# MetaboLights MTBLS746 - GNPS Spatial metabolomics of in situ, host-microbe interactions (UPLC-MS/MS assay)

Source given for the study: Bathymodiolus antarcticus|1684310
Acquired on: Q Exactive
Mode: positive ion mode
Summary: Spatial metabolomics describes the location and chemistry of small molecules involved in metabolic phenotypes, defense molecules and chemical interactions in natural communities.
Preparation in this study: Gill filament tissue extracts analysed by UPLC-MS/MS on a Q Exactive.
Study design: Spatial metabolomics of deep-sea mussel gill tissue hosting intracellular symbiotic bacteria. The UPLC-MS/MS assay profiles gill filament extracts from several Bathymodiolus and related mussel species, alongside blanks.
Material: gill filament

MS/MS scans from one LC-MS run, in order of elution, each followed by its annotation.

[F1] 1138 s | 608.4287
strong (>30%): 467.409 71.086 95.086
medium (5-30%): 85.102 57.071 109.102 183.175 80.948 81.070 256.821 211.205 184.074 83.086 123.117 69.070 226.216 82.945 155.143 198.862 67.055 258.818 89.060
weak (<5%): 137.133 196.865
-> Composition C31H63NO8P+; not identified further. Likely class: Glycerophospholipids. Estimated probability 1.00.
Peak assignments: 467.409 C29H55O4+; 226.216 C14H28NO+; 211.205 C14H27O+; 184.074 C5H15NO4P+; 183.175 C12H23O+; 155.143 C10H19O+; 137.133 C10H17+; 123.117 C9H15+; 109.102 C8H13+; 95.086 C7H11+; 85.102 C6H13+; 83.086 C6H11+; 81.070 C6H9+; 71.086 C5H11+; 69.070 C5H9+; 67.055 C5H7+; 57.071 C4H9+

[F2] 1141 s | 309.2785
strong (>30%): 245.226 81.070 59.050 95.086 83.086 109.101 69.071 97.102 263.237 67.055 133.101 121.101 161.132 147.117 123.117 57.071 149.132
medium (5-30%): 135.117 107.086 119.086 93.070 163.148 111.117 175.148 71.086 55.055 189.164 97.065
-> C20H37O2+; most likely C20H36O2 as [M+H]+. No structure assigned. Likely class: Fatty Acyls. Estimated probability 0.70.
Peak assignments: 263.237 C18H31O+ loss of C2H6O; 245.226 C18H29+ loss of C2H8O2; 163.148 C12H19+; 161.132 C12H17+; 149.132 C11H17+; 147.117 C11H15+; 135.117 C10H15+; 133.101 C10H13+; 123.117 C9H15+; 121.101 C9H13+; 119.086 C9H11+; 111.117 C8H15+; 109.101 C8H13+; 107.086 C8H11+; 97.102 C7H13+; 97.065 C6H9O+; 95.086 C7H11+; 93.070 C7H9+; 83.086 C6H11+; 81.070 C6H9+; 71.086 C5H11+; 69.071 C5H9+; 67.055 C5H7+; 59.050 C3H7O+; 57.071 C4H9+; 55.055 C4H7+

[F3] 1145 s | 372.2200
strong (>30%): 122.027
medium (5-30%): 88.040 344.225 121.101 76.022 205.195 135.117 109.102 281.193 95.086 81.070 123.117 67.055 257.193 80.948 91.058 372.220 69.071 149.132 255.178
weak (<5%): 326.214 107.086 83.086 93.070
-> Composition C19H34NO4S+; not identified further. Likely class: Carboxylic acids and derivatives. Estimated probability 0.99.
Peak assignments: 372.220 precursor; 257.193 C15H29OS+; 255.178 C15H27OS+; 205.195 C15H25+; 149.132 C11H17+; 135.117 C10H15+; 123.117 C9H15+; 122.027 C3H8NO2S+; 121.101 C9H13+; 109.102 C8H13+; 107.086 C8H11+; 95.086 C7H11+; 93.070 C7H9+; 91.058 C4H11S+; 88.040 C3H6NO2+; 83.086 C6H11+; 81.070 C6H9+; 76.022 C2H6NS+; 69.071 C5H9+; 67.055 C5H7+

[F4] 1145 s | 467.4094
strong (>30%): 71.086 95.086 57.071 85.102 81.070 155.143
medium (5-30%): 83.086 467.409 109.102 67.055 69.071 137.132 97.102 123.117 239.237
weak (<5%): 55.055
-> Best ion formula, uncertain: C29H55O4+.
Peak assignments: 467.409 precursor; 239.237 C16H31O+; 155.143 C10H19O+; 137.132 C10H17+; 123.117 C9H15+; 109.102 C8H13+; 97.102 C7H13+; 95.086 C7H11+; 85.102 C6H13+; 83.086 C6H11+; 81.070 C6H9+; 71.086 C5H11+; 69.071 C5H9+; 67.055 C5H7+; 57.071 C4H9+; 55.055 C4H7+

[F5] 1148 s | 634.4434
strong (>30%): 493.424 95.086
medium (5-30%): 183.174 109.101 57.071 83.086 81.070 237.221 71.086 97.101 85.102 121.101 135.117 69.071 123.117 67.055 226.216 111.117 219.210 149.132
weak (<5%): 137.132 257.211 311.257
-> Fragments are those of a phosphatidylethanolamine. Mass fits PE 28:1, C33H64NO8P, as [M+H]+. Sum composition; the individual chains are not resolved.
Peak assignments: 237.221 C16H29O+; 226.216 C14H28NO+; 219.210 C16H27+; 183.174 C12H23O+; 149.132 C11H17+; 137.132 C10H17+; 135.117 C10H15+; 123.117 C9H15+; 121.101 C9H13+; 111.117 C8H15+; 109.101 C8H13+; 97.101 C7H13+; 95.086 C7H11+; 85.102 C6H13+; 83.086 C6H11+; 81.070 C6H9+; 71.086 C5H11+; 69.071 C5H9+; 67.055 C5H7+; 57.071 C4H9+

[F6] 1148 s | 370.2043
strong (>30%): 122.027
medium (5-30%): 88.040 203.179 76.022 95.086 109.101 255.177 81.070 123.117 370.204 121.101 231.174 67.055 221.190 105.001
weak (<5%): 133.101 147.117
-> Composition C19H32NO4S+; not identified further. Likely class: Carboxylic acids and derivatives. Estimated probability 0.94.
Peak assignments: 370.204 precursor; 255.177 C15H27OS+; 231.174 C16H23O+; 221.190 C15H25O+; 203.179 C15H23+; 147.117 C11H15+; 133.101 C10H13+; 123.117 C9H15+; 122.027 C3H8NO2S+; 121.101 C9H13+; 109.101 C8H13+; 105.001 C3H5O2S+; 95.086 C7H11+; 88.040 C3H6NO2+; 81.070 C6H9+; 76.022 C2H6NS+; 67.055 C5H7+

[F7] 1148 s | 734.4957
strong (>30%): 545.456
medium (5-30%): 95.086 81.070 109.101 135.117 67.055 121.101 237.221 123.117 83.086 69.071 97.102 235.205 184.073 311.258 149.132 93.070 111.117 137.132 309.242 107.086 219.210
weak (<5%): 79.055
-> Lipid: PG 32:3 (C38H69O10P, [M+NH4]+).
Peak assignments: 237.221 C16H29O+; 235.205 C16H27O+; 219.210 C16H27+; 149.132 C11H17+; 137.132 C10H17+; 135.117 C10H15+; 123.117 C9H15+; 121.101 C9H13+; 111.117 C8H15+; 109.101 C8H13+; 107.086 C8H11+; 97.102 C7H13+; 95.086 C7H11+; 93.070 C7H9+; 83.086 C6H11+; 81.070 C6H9+; 79.055 C6H7+; 69.071 C5H9+; 67.055 C5H7+

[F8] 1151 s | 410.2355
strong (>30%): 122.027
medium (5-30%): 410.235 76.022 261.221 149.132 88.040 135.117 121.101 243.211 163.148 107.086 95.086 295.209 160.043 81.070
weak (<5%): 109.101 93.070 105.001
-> Best ion formula, uncertain: C22H36NO4S+. Estimated probability 0.70.
Peak assignments: 410.235 precursor; 295.209 C18H31OS+; 261.221 C18H29O+; 243.211 C18H27+; 163.148 C12H19+; 160.043 C6H10NO2S+; 149.132 C11H17+; 135.117 C10H15+; 122.027 C3H8NO2S+; 121.101 C9H13+; 109.101 C8H13+; 107.086 C8H11+; 105.001 C3H5O2S+; 95.086 C7H11+; 93.070 C7H9+; 88.040 C3H6NO2+; 81.070 C6H9+; 76.022 C2H6NS+

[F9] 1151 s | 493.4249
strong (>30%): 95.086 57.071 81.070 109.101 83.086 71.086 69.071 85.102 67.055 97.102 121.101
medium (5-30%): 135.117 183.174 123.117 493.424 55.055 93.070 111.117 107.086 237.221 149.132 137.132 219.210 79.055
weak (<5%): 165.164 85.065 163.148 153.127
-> Composition C31H57O4+; not identified further. Likely class: Glycerolipids. Estimated probability 1.00. May be an in-source fragment of F5.
Peak assignments: 493.424 precursor; 237.221 C16H29O+; 219.210 C16H27+; 183.174 C12H23O+; 165.164 C12H21+; 163.148 C12H19+; 153.127 C10H17O+; 149.132 C11H17+; 137.132 C10H17+; 135.117 C10H15+; 123.117 C9H15+; 121.101 C9H13+; 111.117 C8H15+; 109.101 C8H13+; 107.086 C8H11+; 97.102 C7H13+; 95.086 C7H11+; 93.070 C7H9+; 85.102 C6H13+; 85.065 C5H9O+; 83.086 C6H11+; 81.070 C6H9+; 79.055 C6H7+; 71.086 C5H11+; 69.071 C5H9+; 67.055 C5H7+; 57.071 C4H9+; 55.055 C4H7+

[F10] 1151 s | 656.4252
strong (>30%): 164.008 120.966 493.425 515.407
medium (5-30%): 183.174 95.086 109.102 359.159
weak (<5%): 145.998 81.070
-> C33H64NNaO8P+; most likely C33H64NO8P as [M+Na]+. No structure assigned. Likely class: Glycerophospholipids. Estimated probability 0.98.
Peak assignments: 515.407 C31H56NaO4+; 183.174 C12H23O+; 164.008 C2H8NNaO4P+; 145.998 C2H6NNaO3P+; 109.102 C8H13+; 95.086 C7H11+; 81.070 C6H9+

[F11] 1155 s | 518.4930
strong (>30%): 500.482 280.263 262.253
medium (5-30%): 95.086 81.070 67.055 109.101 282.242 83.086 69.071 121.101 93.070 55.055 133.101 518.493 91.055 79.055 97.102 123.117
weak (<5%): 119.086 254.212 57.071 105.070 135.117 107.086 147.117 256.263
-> Composition C34H64NO2+; not identified further. Estimated probability 0.93.
Peak assignments: 518.493 precursor; 500.482 C34H62NO+ loss of H2O; 282.242 C17H32NO2+; 280.263 C18H34NO+; 262.253 C18H32N+; 256.263 C16H34NO+; 254.212 C15H28NO2+; 147.117 C11H15+; 135.117 C10H15+; 133.101 C10H13+; 123.117 C9H15+; 121.101 C9H13+; 119.086 C9H11+; 109.101 C8H13+; 107.086 C8H11+; 105.070 C8H9+; 97.102 C7H13+; 95.086 C7H11+; 93.070 C7H9+; 91.055 C7H7+; 83.086 C6H11+; 81.070 C6H9+; 79.055 C6H7+; 69.071 C5H9+; 67.055 C5H7+; 57.071 C4H9+; 55.055 C4H7+

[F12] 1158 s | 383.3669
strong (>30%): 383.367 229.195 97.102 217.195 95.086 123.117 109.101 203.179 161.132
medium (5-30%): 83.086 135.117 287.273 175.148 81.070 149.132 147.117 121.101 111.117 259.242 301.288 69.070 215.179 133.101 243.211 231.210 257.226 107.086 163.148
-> Composition C28H47+; not identified further. Estimated probability 0.97.
Peak assignments: 383.367 precursor; 259.242 C19H31+; 257.226 C19H29+; 243.211 C18H27+; 231.210 C17H27+; 229.195 C17H25+; 217.195 C16H25+; 215.179 C16H23+; 203.179 C15H23+; 175.148 C13H19+; 163.148 C12H19+; 161.132 C12H17+; 149.132 C11H17+; 147.117 C11H15+; 135.117 C10H15+; 133.101 C10H13+; 123.117 C9H15+; 121.101 C9H13+; 111.117 C8H15+; 109.101 C8H13+; 107.086 C8H11+; 97.102 C7H13+; 95.086 C7H11+; 83.086 C6H11+; 81.070 C6H9+; 69.070 C5H9+

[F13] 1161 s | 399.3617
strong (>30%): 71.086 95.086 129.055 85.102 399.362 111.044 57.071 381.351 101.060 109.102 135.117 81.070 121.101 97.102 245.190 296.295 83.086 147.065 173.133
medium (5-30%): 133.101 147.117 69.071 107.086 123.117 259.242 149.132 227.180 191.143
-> Composition C28H47O+; not identified further. Estimated probability 0.99.
Peak assignments: 399.362 precursor; 259.242 C19H31+; 245.190 C17H25O+; 227.180 C17H23+; 191.143 C13H19O+; 173.133 C13H17+; 149.132 C11H17+; 147.117 C11H15+; 135.117 C10H15+; 133.101 C10H13+; 123.117 C9H15+; 121.101 C9H13+; 109.102 C8H13+; 107.086 C8H11+; 97.102 C7H13+; 95.086 C7H11+; 85.102 C6H13+; 83.086 C6H11+; 81.070 C6H9+; 71.086 C5H11+; 69.071 C5H9+; 57.071 C4H9+
Candidates for C28H46O [M+H]+, with the chance of each: ergosta-5,7-dien-3betabeta-ol, CC(C)C(C)CCC(C)C1CCC2C3=CC=C4CC(O)CCC4(C)C3CCC21C, p=0.08; 22-Dihydroergocalciferol, C=C1CCC(O)CC1=CC=C1CCCC2(C)C1CCC2C(C)CCC(C)C(C)C, p=0.07; 4alpha-methyl-5alpha-cholest-7-en-3-one, CC(C)CCCC(C)C1CCC2C3=CCC4C(C)C(=O)CCC4(C)C3CCC21C, p=0.04; other, p=0.81

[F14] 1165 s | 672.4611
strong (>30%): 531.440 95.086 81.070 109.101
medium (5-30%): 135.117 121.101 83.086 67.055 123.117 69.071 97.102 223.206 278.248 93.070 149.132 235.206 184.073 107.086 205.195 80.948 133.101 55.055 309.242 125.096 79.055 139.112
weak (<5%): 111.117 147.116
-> Composition C36H67NO8P+; not identified further. Likely class: Glycerophospholipids. Estimated probability 0.98.
Peak assignments: 531.440 C34H59O4+; 278.248 C18H32NO+; 235.206 C16H27O+; 223.206 C15H27O+; 205.195 C15H25+; 184.073 C5H15NO4P+; 149.132 C11H17+; 147.116 C11H15+; 139.112 C9H15O+; 135.117 C10H15+; 133.101 C10H13+; 125.096 C8H13O+; 123.117 C9H15+; 121.101 C9H13+; 111.117 C8H15+; 109.101 C8H13+; 107.086 C8H11+; 97.102 C7H13+; 95.086 C7H11+; 93.070 C7H9+; 83.086 C6H11+; 81.070 C6H9+; 79.055 C6H7+; 69.071 C5H9+; 67.055 C5H7+; 55.055 C4H7+

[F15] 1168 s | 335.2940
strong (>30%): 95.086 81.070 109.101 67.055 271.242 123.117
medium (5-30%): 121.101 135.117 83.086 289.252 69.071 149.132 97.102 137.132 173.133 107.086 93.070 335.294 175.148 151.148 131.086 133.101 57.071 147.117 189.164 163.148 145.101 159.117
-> Composition C22H39O2+; not identified further. Estimated probability 1.00.
Peak assignments: 335.294 precursor; 289.252 C20H33O+ loss of C2H6O; 271.242 C20H31+ loss of C2H8O2; 189.164 C14H21+; 175.148 C13H19+; 173.133 C13H17+; 163.148 C12H19+; 159.117 C12H15+; 151.148 C11H19+; 149.132 C11H17+; 147.117 C11H15+; 145.101 C11H13+; 137.132 C10H17+; 135.117 C10H15+; 133.101 C10H13+; 131.086 C10H11+; 123.117 C9H15+; 121.101 C9H13+; 109.101 C8H13+; 107.086 C8H11+; 97.102 C7H13+; 95.086 C7H11+; 93.070 C7H9+; 83.086 C6H11+; 81.070 C6H9+; 69.071 C5H9+; 67.055 C5H7+; 57.071 C4H9+

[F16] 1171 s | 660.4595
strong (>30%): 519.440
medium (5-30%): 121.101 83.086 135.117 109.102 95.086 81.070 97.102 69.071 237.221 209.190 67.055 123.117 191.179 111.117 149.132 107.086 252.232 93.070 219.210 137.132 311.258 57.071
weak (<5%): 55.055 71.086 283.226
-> PE 30:2, C35H66NO8P, [M+H]+; phosphatidylethanolamine by its class-specific fragments.
Peak assignments: 311.258 C19H35O3+; 252.232 C16H30NO+; 237.221 C16H29O+; 219.210 C16H27+; 209.190 C14H25O+; 191.179 C14H23+; 149.132 C11H17+; 137.132 C10H17+; 135.117 C10H15+; 123.117 C9H15+; 121.101 C9H13+; 111.117 C8H15+; 109.102 C8H13+; 107.086 C8H11+; 97.102 C7H13+; 95.086 C7H11+; 93.070 C7H9+; 83.086 C6H11+; 81.070 C6H9+; 71.086 C5H11+; 69.071 C5H9+; 67.055 C5H7+; 57.071 C4H9+; 55.055 C4H7+

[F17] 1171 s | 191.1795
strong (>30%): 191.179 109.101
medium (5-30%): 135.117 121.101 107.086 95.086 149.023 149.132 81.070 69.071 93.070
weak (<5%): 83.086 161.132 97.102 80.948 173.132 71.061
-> Composition C14H23+; not identified further. Estimated probability 1.00.
Peak assignments: 191.179 precursor; 161.132 C12H17+ loss of C2H6; 149.132 C11H17+ loss of C3H6; 135.117 C10H15+ loss of C4H8; 121.101 C9H13+ loss of C5H10; 109.101 C8H13+ loss of C6H10; 107.086 C8H11+ loss of C6H12; 97.102 C7H13+ loss of C7H10; 95.086 C7H11+ loss of C7H12; 93.070 C7H9+ loss of C7H14; 83.086 C6H11+; 81.070 C6H9+; 69.071 C5H9+

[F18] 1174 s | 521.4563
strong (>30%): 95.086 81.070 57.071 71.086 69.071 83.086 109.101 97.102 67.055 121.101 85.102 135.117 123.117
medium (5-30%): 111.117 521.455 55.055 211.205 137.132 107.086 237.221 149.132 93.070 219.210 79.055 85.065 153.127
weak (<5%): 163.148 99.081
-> C33H61O4+; most likely C33H62O5 as [M+H-H2O]+. No structure assigned. Likely class: Glycerolipids. Estimated probability 0.93.
Peak assignments: 521.455 precursor; 237.221 C16H29O+; 219.210 C16H27+; 211.205 C14H27O+; 163.148 C12H19+; 153.127 C10H17O+; 149.132 C11H17+; 137.132 C10H17+; 135.117 C10H15+; 123.117 C9H15+; 121.101 C9H13+; 111.117 C8H15+; 109.101 C8H13+; 107.086 C8H11+; 99.081 C6H11O+; 97.102 C7H13+; 95.086 C7H11+; 93.070 C7H9+; 85.102 C6H13+; 85.065 C5H9O+; 83.086 C6H11+; 81.070 C6H9+; 79.055 C6H7+; 71.086 C5H11+; 69.071 C5H9+; 67.055 C5H7+; 57.071 C4H9+; 55.055 C4H7+

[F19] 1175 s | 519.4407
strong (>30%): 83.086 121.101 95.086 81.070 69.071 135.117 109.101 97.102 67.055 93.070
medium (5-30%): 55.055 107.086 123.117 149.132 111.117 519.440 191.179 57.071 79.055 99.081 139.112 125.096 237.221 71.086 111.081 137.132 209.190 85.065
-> Composition C33H59O4+; not identified further. Likely class: Glycerolipids. Possibly formed in the source. Estimated probability 0.93. Co-elutes with F16, which gives this ion as a fragment: possibly formed in the source.
Peak assignments: 519.440 precursor; 237.221 C16H29O+; 209.190 C14H25O+; 191.179 C14H23+; 149.132 C11H17+; 139.112 C9H15O+; 137.132 C10H17+; 135.117 C10H15+; 125.096 C8H13O+; 123.117 C9H15+; 121.101 C9H13+; 111.117 C8H15+; 111.081 C7H11O+; 109.101 C8H13+; 107.086 C8H11+; 99.081 C6H11O+; 97.102 C7H13+; 95.086 C7H11+; 93.070 C7H9+; 85.065 C5H9O+; 83.086 C6H11+; 81.070 C6H9+; 79.055 C6H7+; 71.086 C5H11+; 69.071 C5H9+; 67.055 C5H7+; 57.071 C4H9+; 55.055 C4H7+

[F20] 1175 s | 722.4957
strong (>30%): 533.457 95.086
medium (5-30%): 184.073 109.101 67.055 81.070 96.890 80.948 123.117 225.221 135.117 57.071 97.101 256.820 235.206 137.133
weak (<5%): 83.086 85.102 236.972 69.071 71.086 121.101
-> phosphatidylglycerol (or its isomer BMP); PG 31:2; C37H69O10P; [M+NH4]+. Only the total of carbons and double bonds is known.
Peak assignments: 533.457 C34H61O4+; 235.206 C16H27O+; 225.221 C15H29O+; 137.133 C10H17+; 135.117 C10H15+; 123.117 C9H15+; 121.101 C9H13+; 109.101 C8H13+; 97.101 C7H13+; 95.086 C7H11+; 85.102 C6H13+; 83.086 C6H11+; 81.070 C6H9+; 71.086 C5H11+; 69.071 C5H9+; 67.055 C5H7+; 57.071 C4H9+

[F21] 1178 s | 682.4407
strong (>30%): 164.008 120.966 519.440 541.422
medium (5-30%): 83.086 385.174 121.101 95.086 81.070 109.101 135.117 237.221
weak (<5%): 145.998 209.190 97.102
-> Lipid PE 30:2 (C35H66NO8P, [M+Na]+); chains and positions are not fixed. Estimated probability 0.96.
Peak assignments: 519.440 C31H60NaO4+; 237.221 C16H29O+; 209.190 C14H25O+; 164.008 C2H8NNaO4P+; 145.998 C2H6NNaO3P+; 135.117 C10H15+; 121.101 C9H13+; 109.101 C8H13+; 97.102 C7H13+; 95.086 C7H11+; 83.086 C6H11+; 81.070 C6H9+

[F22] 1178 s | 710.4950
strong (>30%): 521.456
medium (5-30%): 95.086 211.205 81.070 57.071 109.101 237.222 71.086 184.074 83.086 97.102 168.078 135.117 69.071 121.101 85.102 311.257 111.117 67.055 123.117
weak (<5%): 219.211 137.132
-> PG 30:1, C36H69O10P, [M+NH4]+; phosphatidylglycerol (or its isomer BMP) by its class-specific fragments. Sum composition; the individual chains are not resolved.
Peak assignments: 521.456 C33H61O4+; 237.222 C16H29O+; 219.211 C16H27+; 211.205 C14H27O+; 168.078 C5H15NO3P+; 137.132 C10H17+; 135.117 C10H15+; 123.117 C9H15+; 121.101 C9H13+; 111.117 C8H15+; 109.101 C8H13+; 97.102 C7H13+; 95.086 C7H11+; 85.102 C6H13+; 83.086 C6H11+; 81.070 C6H9+; 71.086 C5H11+; 69.071 C5H9+; 67.055 C5H7+; 57.071 C4H9+
